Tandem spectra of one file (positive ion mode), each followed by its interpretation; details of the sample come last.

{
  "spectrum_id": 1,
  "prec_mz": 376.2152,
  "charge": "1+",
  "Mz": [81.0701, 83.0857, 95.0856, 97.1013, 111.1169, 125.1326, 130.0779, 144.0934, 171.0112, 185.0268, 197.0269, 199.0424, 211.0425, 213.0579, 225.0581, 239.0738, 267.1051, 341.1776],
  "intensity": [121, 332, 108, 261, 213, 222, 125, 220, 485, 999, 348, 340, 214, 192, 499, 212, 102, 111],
  "annotation": ["C6H9+", "C6H11+", "C7H11+", "C7H13+", "C8H15+", "C9H17+", "C10H10+•", "C11H12+•", "C7H7O3S+", "C8H9O3S+", "C9H9O3S+", "C9H11O3S+", "", "", "", "", "", "C18H29O4S+ (loss of H2O + NH3)"]
}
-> C18H34NO5S+; most likely C18H30O5S as [M+NH4]+. No structure assigned. (p = 0.94). Observed at 6.3 min.

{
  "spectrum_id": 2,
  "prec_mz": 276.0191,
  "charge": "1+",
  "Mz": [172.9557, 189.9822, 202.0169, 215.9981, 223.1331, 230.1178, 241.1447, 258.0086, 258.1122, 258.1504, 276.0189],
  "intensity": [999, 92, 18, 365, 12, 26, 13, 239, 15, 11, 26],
  "annotation": ["C7H3Cl2O+", "C7H6Cl2NO+ (loss of C4H6O2)", "", "C9H8Cl2NO+ (loss of C2H4O2)", "", "", "", "C11H10Cl2NO2+ (loss of H2O)", "", "", "C11H12Cl2NO3+ (precursor)"]
}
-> C11H12Cl2NO3+; most likely C11H11Cl2NO3 as [M+H]+. No structure assigned. Class: Benzene and substituted derivatives. (p = 0.99). Observed at 6.3 min.
Chance of each structure for C11H11Cl2NO3 [M+H]+: 0.06 3-[(2,4-dichlorobenzoyl)amino]butanoic acid, CC(CC(=O)O)NC(=O)c1ccc(Cl)cc1Cl; 0.04 3-[(2,6-dichlorobenzoyl)amino]butanoic acid, CC(CC(=O)O)NC(=O)c1c(Cl)cccc1Cl; 0.90 not listed

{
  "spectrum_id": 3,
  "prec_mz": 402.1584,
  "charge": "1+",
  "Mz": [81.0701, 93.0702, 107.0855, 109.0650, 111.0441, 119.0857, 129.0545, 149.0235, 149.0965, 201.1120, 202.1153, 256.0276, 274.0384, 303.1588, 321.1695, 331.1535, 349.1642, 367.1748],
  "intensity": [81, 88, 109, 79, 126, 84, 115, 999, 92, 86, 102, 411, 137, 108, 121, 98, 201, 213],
  "annotation": ["C6H9+", "C7H9+", "C8H11+", "C7H9O+", "C6H7O2+", "C9H11+", "C6H9O3+", "C8H5O3+", "C10H13O+", "C10H17O4+", "", "C10H10NO5S+", "C10H12NO6S+", "C18H23O4+ (loss of H5NO3S)", "C18H25O5+ (loss of H3NO2S)", "", "", ""]
}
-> C18H28NO7S+; most likely C18H27NO7S as [M+H]+. No structure assigned. Class: Benzene and substituted derivatives. (p = 0.93). Observed at 6.4 min.

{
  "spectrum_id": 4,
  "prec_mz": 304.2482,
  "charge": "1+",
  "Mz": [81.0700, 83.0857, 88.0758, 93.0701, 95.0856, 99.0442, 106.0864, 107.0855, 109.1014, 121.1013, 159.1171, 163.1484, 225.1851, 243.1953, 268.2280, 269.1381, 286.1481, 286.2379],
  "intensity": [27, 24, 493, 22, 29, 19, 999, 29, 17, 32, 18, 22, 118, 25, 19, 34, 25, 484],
  "annotation": ["C6H9+", "C6H11+", "C4H10NO+", "C7H9+", "C7H11+", "", "C4H12NO2+", "C8H11+", "C8H13+", "", "", "C12H19+", "", "C14H27O3+ (loss of C2H7NO)", "C16H30NO2+ (loss of 2 H2O)", "", "", "C16H32NO3+ (loss of H2O)"]
}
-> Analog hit: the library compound | O=C(CCCCCCCCCO)N(CCO)CCO | [M+H]+ | delta +28.0313 | +C2H4. Likely C16H33NO4, observed as [M+H]+. The formula is firmer than the structure. Observed at 6.4 min.

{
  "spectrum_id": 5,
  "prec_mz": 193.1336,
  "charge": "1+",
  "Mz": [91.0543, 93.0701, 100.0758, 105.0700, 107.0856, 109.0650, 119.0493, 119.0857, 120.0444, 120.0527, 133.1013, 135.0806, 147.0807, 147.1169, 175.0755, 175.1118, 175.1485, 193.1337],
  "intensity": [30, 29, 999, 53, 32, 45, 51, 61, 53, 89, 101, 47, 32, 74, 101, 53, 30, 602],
  "annotation": ["", "", "C5H10NO+ (loss of C6H7N)", "C8H9+ (loss of C3H8N2O)", "", "C7H9O+ (loss of C4H8N2)", "C8H7O+ (loss of C3H10N2)", "C9H11+ (loss of C2H6N2O)", "C7H6NO+ (loss of C4H11N)", "", "C10H13+ (loss of CH4N2O)", "C9H11O+ (loss of C2H6N2)", "", "", "", "", "", "C11H17N2O+ (precursor)"]
}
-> C11H17N2O+; most likely C11H16N2O as [M+H]+. No structure assigned. (p = 0.92). Observed at 6.8 min.

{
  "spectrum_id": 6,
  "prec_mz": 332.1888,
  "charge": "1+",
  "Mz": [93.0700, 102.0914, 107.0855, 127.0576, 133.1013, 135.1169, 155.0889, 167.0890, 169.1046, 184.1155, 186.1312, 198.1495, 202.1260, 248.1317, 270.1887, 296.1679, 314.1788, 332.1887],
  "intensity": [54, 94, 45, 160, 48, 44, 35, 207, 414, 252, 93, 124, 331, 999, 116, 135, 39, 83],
  "annotation": ["C7H9+", "C5H12NO+", "C8H11+", "C7H11S+", "C10H13+", "C10H15+", "", "C10H15S+", "C10H17S+", "C10H18NS+", "C10H20NS+", "C11H20NO2+", "C10H20NOS+", "C11H22NO3S+ (loss of C5H8O)", "C15H28NOS+ (loss of CH2O3)", "C16H26NO2S+ (loss of 2 H2O)", "", "C16H30NO4S+ (precursor)"]
}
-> C16H30NO4S+; most likely C16H29NO4S as [M+H]+. No structure assigned. (p = 0.90). Observed at 7.0 min.

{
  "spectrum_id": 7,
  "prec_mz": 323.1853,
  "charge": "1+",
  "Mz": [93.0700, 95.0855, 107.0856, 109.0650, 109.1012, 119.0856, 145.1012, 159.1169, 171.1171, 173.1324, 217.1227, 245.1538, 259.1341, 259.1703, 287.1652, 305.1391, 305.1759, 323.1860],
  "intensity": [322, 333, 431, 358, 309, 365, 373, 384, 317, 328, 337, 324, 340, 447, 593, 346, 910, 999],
  "annotation": ["C7H9+", "C7H11+", "C8H11+", "C7H9O+", "C8H13+", "C9H11+", "C11H13+", "C12H15+", "", "C13H17+", "C14H17O2+", "C16H21O2+ (loss of C2H6O3)", "", "C17H23O2+ (loss of CH2O2 + H2O)", "C18H23O3+ (loss of 2 H2O)", "", "C18H25O4+ (loss of H2O)", "C18H27O5+ (precursor)"]
}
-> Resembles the [M+H]+ spectrum of Burrodin (C=C1C(=O)OC2CC(C)C3C(O)CC(=O)C3(C)CC12, m/z 265.1434); the precursor differs by +C3H6O. Formula C18H26O5, [M+H]+. Treat the relationship as a lead only. Observed at 7.0 min.

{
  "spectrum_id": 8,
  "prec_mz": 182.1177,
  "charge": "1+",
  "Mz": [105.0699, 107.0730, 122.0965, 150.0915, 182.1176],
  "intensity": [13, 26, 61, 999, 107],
  "annotation": ["", "", "C8H12N+ (loss of C2H4O2)", "C9H12NO+ (loss of CH4O)", "C10H16NO2+ (precursor)"]
}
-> C10H16NO2+; most likely C10H15NO2 as [M+H]+. No structure assigned. (p = 0.94). Observed at 7.1 min.

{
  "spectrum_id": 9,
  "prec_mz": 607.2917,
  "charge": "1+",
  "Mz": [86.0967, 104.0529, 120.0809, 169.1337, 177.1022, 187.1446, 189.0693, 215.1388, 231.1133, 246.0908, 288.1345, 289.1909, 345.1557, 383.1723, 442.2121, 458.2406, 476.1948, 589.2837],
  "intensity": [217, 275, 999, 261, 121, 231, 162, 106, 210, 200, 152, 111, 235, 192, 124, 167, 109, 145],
  "annotation": ["C5H12N+", "C4H10NS+", "C8H10N+", "C9H17N2O+", "C10H13N2O+", "C9H19N2O2+", "", "C10H19N2O3+", "C13H15N2O2+", "", "", "C17H25N2O2+", "", "", "", "C23H32N5O5+", "", ""]
}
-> C28H43N6O7S+; most likely C28H42N6O7S as [M+H]+. No structure assigned. (p = 0.99). Observed at 7.3 min.

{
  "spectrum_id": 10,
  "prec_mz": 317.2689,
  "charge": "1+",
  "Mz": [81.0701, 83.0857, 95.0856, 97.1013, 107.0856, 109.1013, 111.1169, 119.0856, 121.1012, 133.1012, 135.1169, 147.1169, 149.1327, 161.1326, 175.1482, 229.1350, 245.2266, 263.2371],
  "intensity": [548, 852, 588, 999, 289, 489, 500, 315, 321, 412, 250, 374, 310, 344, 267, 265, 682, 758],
  "annotation": ["C6H9+", "C6H11+", "C7H11+", "C7H13+", "C8H11+", "C8H13+", "C8H15+", "C9H11+", "", "C10H13+", "C10H15+", "C11H15+", "C11H17+", "C12H17+", "", "", "C18H29+ (loss of H8O4)", "C18H31O+ (loss of 3 H2O)"]
}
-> C18H37O4+; most likely C18H36O4 as [M+H]+. No structure assigned. Class: Fatty Acyls. (p = 0.98). Observed at 7.4 min.

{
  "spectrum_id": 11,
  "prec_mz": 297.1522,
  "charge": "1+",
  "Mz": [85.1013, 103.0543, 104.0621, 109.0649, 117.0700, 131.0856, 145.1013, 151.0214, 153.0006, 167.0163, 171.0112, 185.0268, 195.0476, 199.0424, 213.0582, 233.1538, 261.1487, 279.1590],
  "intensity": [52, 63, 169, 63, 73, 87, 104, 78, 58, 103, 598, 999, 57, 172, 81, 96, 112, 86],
  "annotation": ["C6H13+", "C8H7+", "C8H8+•", "C7H9O+", "C9H9+", "C10H11+", "C11H13+", "C8H7OS+", "C7H5O2S+", "C8H7O2S+", "C7H7O3S+", "C8H9O3S+", "C10H11O2S+", "C9H11O3S+ (loss of C7H14)", "C10H13O3S+ (loss of C6H12)", "C15H21O2+ (loss of CH4OS)", "C16H21O3+ (loss of H4S)", ""]
}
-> The ion is C16H25O3S+. (p = 0.96). Observed at 7.4 min.

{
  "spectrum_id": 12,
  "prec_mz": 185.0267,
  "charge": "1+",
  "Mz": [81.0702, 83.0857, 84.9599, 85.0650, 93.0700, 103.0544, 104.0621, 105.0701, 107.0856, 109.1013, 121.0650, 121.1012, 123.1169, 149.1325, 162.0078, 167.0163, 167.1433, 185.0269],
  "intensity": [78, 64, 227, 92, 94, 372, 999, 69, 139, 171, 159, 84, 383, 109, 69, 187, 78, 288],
  "annotation": ["C6H9+", "", "", "C5H9O+ (loss of C3O2S)", "C7H9+ (loss of CO3S)", "C8H7+ (loss of H2O3S)", "C8H8+•", "C8H9+ (loss of SO3)", "", "", "C8H9O+ (loss of O2S)", "", "", "", "", "C8H7O2S+ (loss of H2O)", "", "C8H9O3S+ (precursor)"]
}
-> The ion is C8H9O3S+. May be an in-source fragment. (p = 0.93). Observed at 7.5 min.

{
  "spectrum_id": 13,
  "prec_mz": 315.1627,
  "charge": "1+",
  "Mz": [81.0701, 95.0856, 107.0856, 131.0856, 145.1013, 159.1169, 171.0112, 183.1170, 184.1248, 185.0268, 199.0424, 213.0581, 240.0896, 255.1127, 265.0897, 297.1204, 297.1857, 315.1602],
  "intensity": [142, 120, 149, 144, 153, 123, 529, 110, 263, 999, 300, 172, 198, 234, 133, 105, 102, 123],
  "annotation": ["C6H9+", "C7H11+", "C8H11+", "C10H11+", "C11H13+", "C12H15+", "C7H7O3S+", "C14H15+", "C14H16+•", "C8H9O3S+", "C9H11O3S+", "C10H13O3S+", "", "", "", "", "", "C16H27O4S+ (precursor)"]
}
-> C16H27O4S+; most likely C16H26O4S as [M+H]+. No structure assigned. (p = 0.94). Observed at 7.5 min.

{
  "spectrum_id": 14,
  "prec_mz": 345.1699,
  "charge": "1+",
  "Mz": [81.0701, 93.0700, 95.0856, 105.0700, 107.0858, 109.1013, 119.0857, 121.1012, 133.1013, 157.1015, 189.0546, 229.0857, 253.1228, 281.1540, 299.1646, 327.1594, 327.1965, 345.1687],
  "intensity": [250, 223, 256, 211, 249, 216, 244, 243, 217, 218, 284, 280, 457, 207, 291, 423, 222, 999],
  "annotation": ["C6H9+", "C7H9+", "C7H11+", "C8H9+", "C8H11+", "C8H13+", "C9H11+", "", "C10H13+", "C12H13+", "C11H9O3+", "C14H13O3+", "C17H17O2+ (loss of C3H8O3)", "C19H21O2+ (loss of CH2O2 + H2O)", "C19H23O3+ (loss of CH2O2)", "C20H23O4+ (loss of H2O)", "", "C20H25O5+ (precursor)"]
}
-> The ion is C20H25O5+. (p = 0.99). Observed at 7.6 min.

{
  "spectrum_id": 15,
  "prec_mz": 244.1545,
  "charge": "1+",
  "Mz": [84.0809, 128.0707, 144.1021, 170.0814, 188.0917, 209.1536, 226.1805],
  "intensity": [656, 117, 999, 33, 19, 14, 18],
  "annotation": ["C5H10N+ tetrahydropyridinium (piperidine type)", "C6H10NO2+", "C7H14NO2+ (piece *N1CCCCC1CC(=O)O)", "C8H12NO3+ (piece *C(=O)N1CCCCC1CC(=O)O)", "C8H14NO4+ (piece *OC(=O)N1CCCCC1CC(=O)O)", "", ""]
}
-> Neutral formula C12H21NO4 ([M+H]+); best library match Icaridin acid, SMILES CCC(C)OC(=O)N1CCCCC1CC(=O)O. Observed at 7.6 min.

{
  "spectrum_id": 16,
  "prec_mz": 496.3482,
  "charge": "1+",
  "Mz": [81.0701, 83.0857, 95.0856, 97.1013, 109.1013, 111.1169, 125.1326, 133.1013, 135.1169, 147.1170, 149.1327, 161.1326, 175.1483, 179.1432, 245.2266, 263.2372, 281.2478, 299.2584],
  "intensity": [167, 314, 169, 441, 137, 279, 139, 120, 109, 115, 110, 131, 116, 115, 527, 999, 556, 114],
  "annotation": ["C6H9+", "C6H11+", "C7H11+", "C7H13+", "C8H13+", "C8H15+", "C9H17+", "C10H13+", "C10H15+", "C11H15+", "C11H17+", "C12H17+", "C13H19+", "C12H19O+", "C18H29+", "C18H31O+", "", "C18H35O3+"]
}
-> C24H50NO9+; most likely C24H46O9 as [M+NH4]+. No structure assigned. Class: Fatty Acyls. (p = 0.99). Observed at 7.6 min.

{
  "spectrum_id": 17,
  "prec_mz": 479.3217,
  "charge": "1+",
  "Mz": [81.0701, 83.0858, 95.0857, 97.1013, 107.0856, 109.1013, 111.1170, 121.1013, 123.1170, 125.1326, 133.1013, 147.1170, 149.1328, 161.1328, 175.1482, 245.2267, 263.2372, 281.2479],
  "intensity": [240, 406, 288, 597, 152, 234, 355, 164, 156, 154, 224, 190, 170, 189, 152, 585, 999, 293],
  "annotation": ["C6H9+", "C6H11+", "C7H11+", "C7H13+", "C8H11+", "C8H13+", "C8H15+", "", "C9H15+", "C9H17+", "C10H13+", "C11H15+", "C11H17+", "C12H17+", "C13H19+", "C18H29+", "C18H31O+", "C18H33O2+"]
}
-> C24H47O9+; most likely C24H46O9 as [M+H]+. No structure assigned. (p = 0.99). Observed at 7.6 min.

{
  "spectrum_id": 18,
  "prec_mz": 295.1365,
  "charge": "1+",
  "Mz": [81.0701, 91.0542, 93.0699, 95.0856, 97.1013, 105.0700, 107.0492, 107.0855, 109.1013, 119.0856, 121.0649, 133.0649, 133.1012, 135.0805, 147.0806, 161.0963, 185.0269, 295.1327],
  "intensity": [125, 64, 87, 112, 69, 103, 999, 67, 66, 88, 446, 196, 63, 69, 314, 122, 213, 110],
  "annotation": ["C6H9+", "C7H7+", "C7H9+", "C7H11+", "C7H13+", "C8H9+", "C7H7O+", "C8H11+", "C8H13+", "C9H11+", "C8H9O+", "C9H9O+", "C10H13+", "C9H11O+", "C10H11O+", "C11H13O+", "C8H9O3S+", ""]
}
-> The ion is C16H23O3S+. May be an in-source fragment. (p = 0.95). Observed at 7.7 min.

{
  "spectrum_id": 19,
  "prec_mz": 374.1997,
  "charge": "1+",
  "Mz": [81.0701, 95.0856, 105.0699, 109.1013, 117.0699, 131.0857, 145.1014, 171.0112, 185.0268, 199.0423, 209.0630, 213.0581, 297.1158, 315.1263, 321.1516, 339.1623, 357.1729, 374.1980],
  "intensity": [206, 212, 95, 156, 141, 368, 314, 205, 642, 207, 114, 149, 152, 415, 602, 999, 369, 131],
  "annotation": ["C6H9+", "C7H11+", "C8H9+", "C8H13+", "C9H9+", "C10H11+", "C11H13+", "C7H7O3S+", "C8H9O3S+", "C9H11O3S+", "", "C10H13O3S+", "C15H21O4S+ (loss of C3H11NO)", "C15H23O5S+ (loss of C3H9N)", "C18H25O3S+ (loss of 2 H2O + NH3)", "C18H27O4S+ (loss of H2O + NH3)", "C18H29O5S+ (loss of NH3)", "C18H32NO5S+ (precursor)"]
}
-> The ion is C18H32NO5S+. (p = 0.99). Observed at 7.7 min.

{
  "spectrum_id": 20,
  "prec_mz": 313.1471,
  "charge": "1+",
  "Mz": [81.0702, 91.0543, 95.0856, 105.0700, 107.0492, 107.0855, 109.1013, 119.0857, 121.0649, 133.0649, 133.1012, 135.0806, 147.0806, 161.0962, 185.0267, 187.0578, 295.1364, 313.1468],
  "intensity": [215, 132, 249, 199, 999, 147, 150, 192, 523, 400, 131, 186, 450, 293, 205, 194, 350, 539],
  "annotation": ["C6H9+", "C7H7+", "C7H11+", "C8H9+", "C7H7O+", "C8H11+", "C8H13+", "C9H11+", "C8H9O+", "C9H9O+", "C10H13+", "C9H11O+", "C10H11O+", "C11H13O+", "C8H9O3S+", "", "C16H23O3S+ (loss of H2O)", "C16H25O4S+ (precursor)"]
}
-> The ion is C16H25O4S+. (p = 0.98). Observed at 7.7 min.

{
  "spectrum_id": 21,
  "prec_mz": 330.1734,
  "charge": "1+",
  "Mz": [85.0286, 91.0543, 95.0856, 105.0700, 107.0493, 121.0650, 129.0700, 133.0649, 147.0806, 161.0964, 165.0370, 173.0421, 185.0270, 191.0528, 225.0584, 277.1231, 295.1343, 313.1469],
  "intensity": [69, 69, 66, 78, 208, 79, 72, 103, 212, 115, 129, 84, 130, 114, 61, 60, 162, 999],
  "annotation": ["C4H5O2+", "C7H7+", "C7H11+", "C8H9+", "C7H7O+", "C8H9O+", "C10H9+", "C9H9O+", "C10H11O+", "C11H13O+", "C9H9OS+", "C11H9S+", "C8H9O3S+", "", "", "", "", "C16H25O4S+ (loss of NH3)"]
}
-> The ion is C16H28NO4S+. (p = 0.97). Observed at 7.9 min.

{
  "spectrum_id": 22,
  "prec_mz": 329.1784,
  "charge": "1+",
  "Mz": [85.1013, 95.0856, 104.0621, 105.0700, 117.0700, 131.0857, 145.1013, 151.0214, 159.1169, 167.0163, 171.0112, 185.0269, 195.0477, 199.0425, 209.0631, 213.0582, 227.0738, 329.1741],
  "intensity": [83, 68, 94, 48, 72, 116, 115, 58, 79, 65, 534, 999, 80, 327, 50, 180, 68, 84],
  "annotation": ["C6H13+", "C7H11+", "", "C8H9+", "C9H9+", "C10H11+", "C11H13+", "C8H7OS+", "C12H15+", "C8H7O2S+", "C7H7O3S+", "C8H9O3S+", "", "C9H11O3S+", "", "C10H13O3S+", "C11H15O3S+", ""]
}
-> The ion is C17H29O4S+. (p = 0.95). Observed at 8.1 min.

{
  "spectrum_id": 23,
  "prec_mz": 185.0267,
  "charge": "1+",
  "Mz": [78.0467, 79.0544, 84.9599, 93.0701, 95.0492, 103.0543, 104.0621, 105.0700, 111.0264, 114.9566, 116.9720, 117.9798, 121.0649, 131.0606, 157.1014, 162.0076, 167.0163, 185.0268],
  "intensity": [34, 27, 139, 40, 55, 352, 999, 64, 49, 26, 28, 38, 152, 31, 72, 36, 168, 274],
  "annotation": ["", "", "", "", "C6H7O+ (loss of C2H2O2S)", "C8H7+ (loss of H2O3S)", "C8H8+•", "C8H9+ (loss of SO3)", "C6H7S+ (loss of C2H2O3)", "", "", "", "C8H9O+ (loss of O2S)", "", "", "", "C8H7O2S+ (loss of H2O)", "C8H9O3S+ (precursor)"]
}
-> The ion is C8H9O3S+. May be an in-source fragment. (p = 0.93). Observed at 8.1 min.

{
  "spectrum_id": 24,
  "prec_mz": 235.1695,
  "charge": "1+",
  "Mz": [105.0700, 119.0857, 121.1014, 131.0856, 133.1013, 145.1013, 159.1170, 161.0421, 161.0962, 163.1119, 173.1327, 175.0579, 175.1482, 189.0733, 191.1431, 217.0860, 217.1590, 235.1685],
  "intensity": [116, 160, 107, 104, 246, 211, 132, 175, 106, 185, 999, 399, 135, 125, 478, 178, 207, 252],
  "annotation": ["C8H9+", "C9H11+", "", "C10H11+", "C10H13+", "C11H13+ (loss of C4H10O2)", "C12H15+ (loss of C3H8O2)", "", "C11H13O+ (loss of C4H10O)", "C11H15O+ (loss of C4H8O)", "C13H17+ (loss of C2H6O2)", "", "C13H19+ (loss of C2H4O2)", "", "C13H19O+ (loss of C2H4O)", "", "C15H21O+ (loss of H2O)", "C15H23O2+ (precursor)"]
}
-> The ion is C15H23O2+. (p = 1.00). Observed at 8.3 min.

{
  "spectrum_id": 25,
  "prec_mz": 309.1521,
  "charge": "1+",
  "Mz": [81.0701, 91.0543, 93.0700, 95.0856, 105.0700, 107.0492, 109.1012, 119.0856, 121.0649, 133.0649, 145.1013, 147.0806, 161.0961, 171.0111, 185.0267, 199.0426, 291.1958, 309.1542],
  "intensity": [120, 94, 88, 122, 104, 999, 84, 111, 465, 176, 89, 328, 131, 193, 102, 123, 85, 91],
  "annotation": ["C6H9+", "C7H7+", "C7H9+", "C7H11+", "C8H9+", "C7H7O+", "C8H13+", "C9H11+", "C8H9O+", "C9H9O+", "C11H13+", "C10H11O+", "C11H13O+", "C7H7O3S+", "C8H9O3S+", "C9H11O3S+", "", "C17H25O3S+ (precursor)"]
}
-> The ion is C17H25O3S+. May be an in-source fragment. (p = 0.96). Observed at 8.4 min.

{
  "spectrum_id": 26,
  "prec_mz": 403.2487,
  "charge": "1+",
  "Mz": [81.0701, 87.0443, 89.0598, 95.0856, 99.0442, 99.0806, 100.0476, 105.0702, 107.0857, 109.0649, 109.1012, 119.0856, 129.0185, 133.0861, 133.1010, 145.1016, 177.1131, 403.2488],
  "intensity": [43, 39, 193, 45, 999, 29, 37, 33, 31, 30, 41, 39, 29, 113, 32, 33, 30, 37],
  "annotation": ["C6H9+", "", "", "C7H11+", "C5H7O2+", "", "", "", "", "", "C8H13+", "", "", "", "", "", "", "C24H35O5+ (precursor)"]
}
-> Formula only (level 4): ion C24H35O5+; adduct uncertain. Observed at 8.5 min.

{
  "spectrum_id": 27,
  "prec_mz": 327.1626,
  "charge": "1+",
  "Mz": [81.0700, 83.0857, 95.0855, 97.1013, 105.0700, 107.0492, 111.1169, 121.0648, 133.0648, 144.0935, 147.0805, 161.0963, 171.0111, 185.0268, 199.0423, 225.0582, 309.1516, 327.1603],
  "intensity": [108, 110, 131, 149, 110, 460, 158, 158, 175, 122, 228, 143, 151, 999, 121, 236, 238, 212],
  "annotation": ["C6H9+", "C6H11+", "C7H11+", "C7H13+", "C8H9+", "C7H7O+", "C8H15+", "C8H9O+", "C9H9O+", "C11H12+•", "C10H11O+", "C11H13O+", "C7H7O3S+", "C8H9O3S+", "C9H11O3S+", "C11H13O3S+", "C17H25O3S+ (loss of H2O)", "C17H27O4S+ (precursor)"]
}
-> Tentative composition C17H27O4S+. (p = 0.76). Observed at 8.6 min.

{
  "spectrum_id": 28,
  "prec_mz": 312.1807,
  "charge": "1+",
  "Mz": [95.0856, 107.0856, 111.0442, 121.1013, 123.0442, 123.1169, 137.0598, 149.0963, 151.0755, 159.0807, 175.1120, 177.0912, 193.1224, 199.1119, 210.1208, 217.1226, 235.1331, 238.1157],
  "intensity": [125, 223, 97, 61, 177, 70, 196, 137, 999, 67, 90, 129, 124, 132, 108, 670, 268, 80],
  "annotation": ["C7H11+", "C8H11+", "C6H7O2+", "", "C7H7O2+", "C9H15+", "C8H9O2+", "C10H13O+", "C9H11O2+", "C11H11O+", "C12H15O+", "C11H13O2+", "C12H17O2+", "C14H15O+", "", "C14H17O2+ (loss of C2H9NO3)", "C14H19O3+ (loss of C2H7NO2)", ""]
}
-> The ion is C16H26NO5+. (p = 1.00). Observed at 8.6 min.

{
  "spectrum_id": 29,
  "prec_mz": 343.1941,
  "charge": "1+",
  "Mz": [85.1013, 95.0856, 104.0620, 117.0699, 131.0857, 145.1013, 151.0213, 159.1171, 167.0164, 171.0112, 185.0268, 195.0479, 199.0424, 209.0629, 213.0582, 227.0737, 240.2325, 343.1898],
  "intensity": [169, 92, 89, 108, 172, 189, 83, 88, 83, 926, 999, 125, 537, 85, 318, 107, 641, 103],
  "annotation": ["C6H13+", "C7H11+", "", "C9H9+", "C10H11+", "C11H13+", "C8H7OS+", "C12H15+", "C8H7O2S+", "C7H7O3S+", "C8H9O3S+", "", "C9H11O3S+", "", "C10H13O3S+", "C11H15O3S+", "", ""]
}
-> C18H31O4S+; most likely C18H30O4S as [M+H]+. No structure assigned. (p = 0.97). Observed at 8.8 min.
Chance of each structure for C18H30O4S [M+H]+: 0.13 O=S(=O)(O)c1ccc(CCCCCCCCCCCCO)cc1 (in silico); 0.87 not listed

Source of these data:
Source given for the study: environmental samples
Instrument: Q Exactive
Preparation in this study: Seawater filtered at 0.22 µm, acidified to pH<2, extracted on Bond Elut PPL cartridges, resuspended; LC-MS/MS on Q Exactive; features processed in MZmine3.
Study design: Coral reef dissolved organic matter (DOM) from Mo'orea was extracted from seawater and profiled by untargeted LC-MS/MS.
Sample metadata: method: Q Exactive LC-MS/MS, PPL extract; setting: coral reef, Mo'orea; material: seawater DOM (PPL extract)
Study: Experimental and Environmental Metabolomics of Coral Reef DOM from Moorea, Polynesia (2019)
